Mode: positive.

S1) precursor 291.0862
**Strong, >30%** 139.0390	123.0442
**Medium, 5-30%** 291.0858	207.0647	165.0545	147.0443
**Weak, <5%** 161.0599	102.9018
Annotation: C15H14O6, seen as [M+H]+. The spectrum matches epicatechin, Oc1cc(O)c2c(c1)OC(c1ccc(O)c(O)c1)C(O)C2 (MSI level 2). Could also be 3`,4,4`,5,7-Pentahydroxyflavan (Oc1cc(O)c2c(c1)OC(c1ccc(O)c(O)c1)CC2O). RT = 1.5 min.
Assigned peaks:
  m/z 123.0442 C7H7O2+
  m/z 139.0390 C7H7O3+
  m/z 147.0443 C9H7O2+
  m/z 161.0599 C10H9O2+
  m/z 165.0545 C9H9O3+
  m/z 291.0858 C15H15O6+ (precursor)

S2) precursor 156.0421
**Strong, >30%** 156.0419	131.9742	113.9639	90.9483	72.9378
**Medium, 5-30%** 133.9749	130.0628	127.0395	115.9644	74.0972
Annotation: No confident match or formula. RT = 1.7 min

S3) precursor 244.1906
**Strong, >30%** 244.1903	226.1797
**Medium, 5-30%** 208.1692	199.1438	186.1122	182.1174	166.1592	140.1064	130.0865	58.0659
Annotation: Composition C13H26NO3+; not identified further. RT = 1.7 min.
Assigned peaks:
  m/z 58.0659 C3H8N+
  m/z 130.0865 C6H12NO2+
  m/z 140.1064 C8H14NO+
  m/z 166.1592 C11H20N+ (loss of C2H6O3)
  m/z 182.1174 C10H16NO2+ (loss of C3H10O)
  m/z 186.1122 C9H16NO3+ (loss of C4H10)
  m/z 208.1692 C13H22NO+ (loss of 2 H2O)
  m/z 226.1797 C13H24NO2+ (loss of H2O)
  m/z 244.1903 C13H26NO3+ (precursor)

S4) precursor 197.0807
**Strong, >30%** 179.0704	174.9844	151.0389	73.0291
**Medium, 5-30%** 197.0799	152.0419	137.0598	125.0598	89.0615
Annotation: Likely formula C10H12O4 ([M+H]+, ion C10H13O4+). RT = 1.9 min.
Assigned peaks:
  m/z 73.0291 C3H5O2+
  m/z 125.0598 C7H9O2+ (loss of C3H4O2)
  m/z 137.0598 C8H9O2+ (loss of C2H4O2)
  m/z 151.0389 C8H7O3+ (loss of C2H6O)
  m/z 179.0704 C10H11O3+ (loss of H2O)
  m/z 197.0799 C10H13O4+ (precursor)
Ranked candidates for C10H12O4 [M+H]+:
  beta-Hydroxypropiovanillone, COc1cc(C(=O)CCO)ccc1O 0.19
  other 0.81

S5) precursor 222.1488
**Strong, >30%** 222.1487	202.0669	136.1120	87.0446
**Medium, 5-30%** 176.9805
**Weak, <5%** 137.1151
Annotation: Composition C13H20NO2+; not identified further. RT = 1.9 min.
Assigned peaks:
  m/z 87.0446 C4H7O2+
  m/z 136.1120 C9H14N+ (loss of C4H6O2)
  m/z 222.1487 C13H20NO2+ (precursor)

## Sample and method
Acquired on: Q Exactive
Run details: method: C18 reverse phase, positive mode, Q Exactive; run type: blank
Study: ONR Primary - Stool and Plasma
Tags: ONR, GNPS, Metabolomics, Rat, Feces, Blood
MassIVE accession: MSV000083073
